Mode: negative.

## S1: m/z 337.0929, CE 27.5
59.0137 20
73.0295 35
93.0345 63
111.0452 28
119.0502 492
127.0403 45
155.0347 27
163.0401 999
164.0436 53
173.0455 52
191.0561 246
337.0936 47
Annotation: 1,3,4-trihydroxy-5-[(E)-3-(4-hydroxyphenyl)prop-2-enoyl]oxycyclohexane-1-carboxylic acid, C16H18O8, [M-H]-, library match (level 2). SMILES O=C(C=Cc1ccc(O)cc1)OC1CC(O)(C(=O)O)CC(O)C1O. (Organic oxygen compounds / Organooxygen compounds).
Assigned peaks: 93.0345 C6H5O- (*c1ccc(O)cc1) | 111.0452 C6H7O2- | 119.0502 C8H7O- (*C=Cc1ccc(O)cc1) | 155.0347 C7H7O4- (C9H10O4 lost) | 163.0401 C9H7O3- coumarate | 173.0455 C7H9O5- (*C1CC(O)(C(=O)O)CC(O)C1O) | 191.0561 C7H11O6- quinate | 337.0936 C16H17O8- (precursor)

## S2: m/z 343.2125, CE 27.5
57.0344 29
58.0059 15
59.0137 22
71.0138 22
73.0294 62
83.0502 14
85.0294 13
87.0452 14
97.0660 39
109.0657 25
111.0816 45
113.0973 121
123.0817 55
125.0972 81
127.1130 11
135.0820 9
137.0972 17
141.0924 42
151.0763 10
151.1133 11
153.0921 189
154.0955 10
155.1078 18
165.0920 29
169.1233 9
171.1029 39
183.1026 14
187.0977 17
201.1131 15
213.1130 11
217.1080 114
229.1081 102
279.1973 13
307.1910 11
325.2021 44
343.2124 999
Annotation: The ion is C18H31O6-.
Assigned peaks: 57.0344 C3H5O- | 59.0137 C2H3O2- | 71.0138 C3H3O2- | 73.0294 C3H5O2- | 83.0502 C5H7O- | 85.0294 C4H5O2- | 87.0452 C4H7O2- | 97.0660 C6H9O- | 109.0657 C7H9O- | 111.0816 C7H11O- | 113.0973 C7H13O- | 123.0817 C8H11O- | 125.0972 C8H13O- | 127.1130 C8H15O- | 135.0820 C9H11O- | 137.0972 C9H13O- | 141.0924 C8H13O2- | 151.0763 C9H11O2- (C9H20O4 lost) | 151.1133 C10H15O- (C8H16O5 lost) | 153.0921 C9H13O2- (C9H18O4 lost) | 155.1078 C9H15O2- (C9H16O4 lost) | 165.0920 C10H13O2- (C8H18O4 lost) | 169.1233 C10H17O2- (C8H14O4 lost) | 171.1029 C9H15O3- (C9H16O3 lost) | 183.1026 C10H15O3- (C8H16O3 lost) | 187.0977 C9H15O4- (C9H16O2 lost) | 201.1131 C10H17O4- (C8H14O2 lost) | 213.1130 C11H17O4- (C7H14O2 lost) | 217.1080 C10H17O5- (C8H14O lost) | 229.1081 C11H17O5- (C7H14O lost) | 279.1973 C17H27O3- (CH2O2 + H2O lost) | 307.1910 C18H27O4- (2 H2O lost) | 325.2021 C18H29O5- (H2O lost) | 343.2124 C18H31O6- (precursor)

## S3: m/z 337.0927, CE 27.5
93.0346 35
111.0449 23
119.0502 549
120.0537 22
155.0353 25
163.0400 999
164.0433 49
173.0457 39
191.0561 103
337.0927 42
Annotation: Neutral formula C16H18O8 ([M-H]-); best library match 1,3,4-trihydroxy-5-[(E)-3-(4-hydroxyphenyl)prop-2-enoyl]oxycyclohexane-1-carboxylic acid, SMILES O=C(C=Cc1ccc(O)cc1)OC1CC(O)(C(=O)O)CC(O)C1O. Stereochemistry is not determined. Class: Organic oxygen compounds > Organooxygen compounds.
Assigned peaks: 93.0346 C6H5O- (*c1ccc(O)cc1) | 111.0449 C6H7O2- | 119.0502 C8H7O- (*C=Cc1ccc(O)cc1) | 155.0353 C7H7O4- (C9H10O4 lost) | 163.0400 C9H7O3- coumarate | 173.0457 C7H9O5- (*C1CC(O)(C(=O)O)CC(O)C1O) | 191.0561 C7H11O6- quinate | 337.0927 C16H17O8- (precursor)

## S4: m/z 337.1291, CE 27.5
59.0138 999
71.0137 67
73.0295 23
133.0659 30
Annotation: Likely formula C17H22O7 ([M-H]-, ion C17H21O7-).
Assigned peaks: 59.0138 C2H3O2- | 71.0137 C3H3O2-
Chance of each structure for C17H22O7 [M-H]-: C=CCc1ccc(OC2OC(COC(C)=O)C(O)C(O)C2O)cc1, p=0.17 | Terricollene A, C=C=CCOc1ccc(COC2OC(CO)C(O)C(O)C2O)cc1, p=0.05 | other, p=0.78

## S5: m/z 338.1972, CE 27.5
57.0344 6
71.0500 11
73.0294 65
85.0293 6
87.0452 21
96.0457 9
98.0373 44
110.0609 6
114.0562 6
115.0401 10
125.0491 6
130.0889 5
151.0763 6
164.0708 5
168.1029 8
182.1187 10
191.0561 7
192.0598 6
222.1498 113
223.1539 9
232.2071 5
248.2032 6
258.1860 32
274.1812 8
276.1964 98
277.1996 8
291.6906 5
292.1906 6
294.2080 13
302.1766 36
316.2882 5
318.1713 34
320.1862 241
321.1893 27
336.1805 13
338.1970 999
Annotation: The ion is C18H28NO5-.
Assigned peaks: 71.0500 C4H7O- | 73.0294 C3H5O2- | 87.0452 C4H7O2- | 115.0401 C5H7O3- | 182.1187 C10H16NO2- (C8H12O3 lost) | 222.1498 C13H20NO2- (C5H8O3 lost) | 258.1860 C17H24NO- (CH4O4 lost) | 276.1964 C17H26NO2- (CH2O3 lost) | 294.2080 C17H28NO3- (CO2 lost) | 302.1766 C18H24NO3- (2 H2O lost) | 320.1862 C18H26NO4- (H2O lost) | 338.1970 C18H28NO5- (precursor)

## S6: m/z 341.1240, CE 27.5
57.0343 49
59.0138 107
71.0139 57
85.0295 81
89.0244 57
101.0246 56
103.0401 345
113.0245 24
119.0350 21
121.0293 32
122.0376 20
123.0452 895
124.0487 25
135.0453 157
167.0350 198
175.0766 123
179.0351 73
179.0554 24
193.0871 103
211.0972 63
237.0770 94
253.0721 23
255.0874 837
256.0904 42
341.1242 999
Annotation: Likely formula C16H22O8 ([M-H]-, ion C16H21O8-).
Assigned peaks: 57.0343 C3H5O- | 59.0138 C2H3O2- | 71.0139 C3H3O2- | 85.0295 C4H5O2- | 89.0244 C3H5O3- | 101.0246 C4H5O3- | 103.0401 C4H7O3- | 123.0452 C7H7O2- | 135.0453 C8H7O2- | 167.0350 C8H7O4- (C8H14O4 lost) | 175.0766 C11H11O2- (C5H10O6 lost) | 179.0351 C9H7O4- (C7H14O4 lost) | 193.0871 C11H13O3- (C5H8O5 lost) | 211.0972 C11H15O4- (C5H6O4 lost) | 237.0770 C12H13O5- (C4H8O3 lost) | 255.0874 C12H15O6- (C4H6O2 lost) | 341.1242 C16H21O8- (precursor)

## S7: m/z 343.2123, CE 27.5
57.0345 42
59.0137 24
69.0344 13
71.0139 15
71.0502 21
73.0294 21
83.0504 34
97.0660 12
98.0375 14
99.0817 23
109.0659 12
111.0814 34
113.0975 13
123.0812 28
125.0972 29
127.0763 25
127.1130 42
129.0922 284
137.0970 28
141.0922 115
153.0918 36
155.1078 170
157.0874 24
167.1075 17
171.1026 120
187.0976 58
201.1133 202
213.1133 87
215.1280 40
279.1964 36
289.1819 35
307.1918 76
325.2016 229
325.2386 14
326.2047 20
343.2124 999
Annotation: Likely formula C18H32O6 ([M-H]-, ion C18H31O6-).
Assigned peaks: 57.0345 C3H5O- | 59.0137 C2H3O2- | 69.0344 C4H5O- | 71.0139 C3H3O2- | 71.0502 C4H7O- | 73.0294 C3H5O2- | 83.0504 C5H7O- | 97.0660 C6H9O- | 99.0817 C6H11O- | 109.0659 C7H9O- | 111.0814 C7H11O- | 113.0975 C7H13O- | 123.0812 C8H11O- | 125.0972 C8H13O- | 127.0763 C7H11O2- | 127.1130 C8H15O- | 129.0922 C7H13O2- | 137.0970 C9H13O- | 141.0922 C8H13O2- | 153.0918 C9H13O2- (C9H18O4 lost) | 155.1078 C9H15O2- (C9H16O4 lost) | 157.0874 C8H13O3- (C10H18O3 lost) | 167.1075 C10H15O2- (C8H16O4 lost) | 171.1026 C9H15O3- (C9H16O3 lost) | 187.0976 C9H15O4- (C9H16O2 lost) | 201.1133 C10H17O4- (C8H14O2 lost) | 213.1133 C11H17O4- (C7H14O2 lost) | 279.1964 C17H27O3- (CH2O2 + H2O lost) | 289.1819 C18H25O3- (3 H2O lost) | 307.1918 C18H27O4- (2 H2O lost) | 325.2016 C18H29O5- (H2O lost) | 343.2124 C18H31O6- (precursor)

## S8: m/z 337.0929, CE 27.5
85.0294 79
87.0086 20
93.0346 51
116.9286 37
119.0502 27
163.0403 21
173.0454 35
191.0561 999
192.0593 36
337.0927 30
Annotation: C16H18O8, [M-H]-: 1,3,4-trihydroxy-5-[(E)-3-(4-hydroxyphenyl)prop-2-enoyl]oxycyclohexane-1-carboxylic acid or an isomer (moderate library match). O=C(C=Cc1ccc(O)cc1)OC1CC(O)(C(=O)O)CC(O)C1O. Class: Organic oxygen compounds / Organooxygen compounds.
Assigned peaks: 93.0346 C6H5O- | 163.0403 C9H7O3- (C7H10O5 lost) | 173.0454 C7H9O5- (C9H8O3 lost) | 191.0561 C7H11O6- (C9H6O2 lost) | 337.0927 C16H17O8- (precursor)

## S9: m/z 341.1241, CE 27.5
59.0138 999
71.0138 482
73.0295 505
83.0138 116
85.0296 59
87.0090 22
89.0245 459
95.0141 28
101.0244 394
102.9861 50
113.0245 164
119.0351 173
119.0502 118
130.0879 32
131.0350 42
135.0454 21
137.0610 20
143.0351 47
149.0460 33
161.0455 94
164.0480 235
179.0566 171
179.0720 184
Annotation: Likely formula C16H22O8 ([M-H]-, ion C16H21O8-). Likely class: Organooxygen compounds.
Assigned peaks: 59.0138 C2H3O2- | 71.0138 C3H3O2- | 73.0295 C3H5O2- | 83.0138 C4H3O2- | 85.0296 C4H5O2- | 89.0245 C3H5O3- | 101.0244 C4H5O3- | 113.0245 C5H5O3- | 119.0351 C4H7O4- | 119.0502 C8H7O- | 131.0350 C5H7O4- | 143.0351 C6H7O4- (C10H14O4 lost) | 161.0455 C6H9O5- (C10H12O3 lost) | 164.0480 C9H8O3-• | 179.0566 C6H11O6- (C10H10O2 lost) | 179.0720 C10H11O3- (C6H10O5 lost)

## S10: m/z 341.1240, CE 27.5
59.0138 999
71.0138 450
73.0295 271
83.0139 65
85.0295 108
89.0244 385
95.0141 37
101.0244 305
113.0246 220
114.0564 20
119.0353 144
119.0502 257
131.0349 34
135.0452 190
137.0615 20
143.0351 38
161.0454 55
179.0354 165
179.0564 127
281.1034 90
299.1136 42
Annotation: Likely formula C16H22O8 ([M-H]-, ion C16H21O8-). Likely class: Organooxygen compounds.
Assigned peaks: 59.0138 C2H3O2- | 71.0138 C3H3O2- | 73.0295 C3H5O2- | 83.0139 C4H3O2- | 85.0295 C4H5O2- | 89.0244 C3H5O3- | 101.0244 C4H5O3- | 113.0246 C5H5O3- | 119.0353 C4H7O4- | 119.0502 C8H7O- | 135.0452 C8H7O2- | 161.0454 C6H9O5- (C10H12O3 lost) | 179.0354 C9H7O4- (C7H14O4 lost) | 179.0564 C6H11O6- (C10H10O2 lost) | 281.1034 C14H17O6- (C2H4O2 lost) | 299.1136 C14H19O7- (C2H2O lost)

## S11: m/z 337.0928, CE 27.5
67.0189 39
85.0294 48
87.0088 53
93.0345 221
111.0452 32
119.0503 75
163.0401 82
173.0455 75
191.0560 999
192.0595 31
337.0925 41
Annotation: Formula C16H18O8, ion [M-H]-. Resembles 1,3,4-trihydroxy-5-[(E)-3-(4-hydroxyphenyl)prop-2-enoyl]oxycyclohexane-1-carboxylic acid (O=C(C=Cc1ccc(O)cc1)OC1CC(O)(C(=O)O)CC(O)C1O) but not peak for peak; possibly an isomer.
Assigned peaks: 93.0345 C6H5O- | 111.0452 C6H7O2- | 163.0401 C9H7O3- (C7H10O5 lost) | 173.0455 C7H9O5- (C9H8O3 lost) | 191.0560 C7H11O6- (C9H6O2 lost) | 337.0925 C16H17O8- (precursor)

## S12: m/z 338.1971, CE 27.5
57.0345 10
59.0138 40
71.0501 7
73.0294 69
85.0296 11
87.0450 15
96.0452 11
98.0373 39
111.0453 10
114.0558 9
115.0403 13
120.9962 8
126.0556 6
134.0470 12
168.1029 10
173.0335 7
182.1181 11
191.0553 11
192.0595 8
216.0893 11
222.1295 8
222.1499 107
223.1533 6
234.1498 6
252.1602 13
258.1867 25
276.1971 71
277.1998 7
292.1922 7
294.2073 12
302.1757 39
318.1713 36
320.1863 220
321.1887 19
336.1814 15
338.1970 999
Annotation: The ion is C18H28NO5-.
Assigned peaks: 57.0345 C3H5O- | 59.0138 C2H3O2- | 73.0294 C3H5O2- | 85.0296 C4H5O2- | 87.0450 C4H7O2- | 96.0452 C5H6NO- | 111.0453 C6H7O2- | 114.0558 C5H8NO2- | 115.0403 C5H7O3- | 168.1029 C9H14NO2- (C9H14O3 lost) | 182.1181 C10H16NO2- (C8H12O3 lost) | 222.1499 C13H20NO2- (C5H8O3 lost) | 252.1602 C14H22NO3- (C4H6O2 lost) | 258.1867 C17H24NO- (CH4O4 lost) | 276.1971 C17H26NO2- (CH2O3 lost) | 294.2073 C17H28NO3- (CO2 lost) | 302.1757 C18H24NO3- (2 H2O lost) | 320.1863 C18H26NO4- (H2O lost) | 338.1970 C18H28NO5- (precursor)

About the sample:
Species named by the depositors: Stemona japonica
Mass spectrometer: Q Exactive
Study: Reference metabolome of Stemona japonica, several tissues, redundant spectra removed
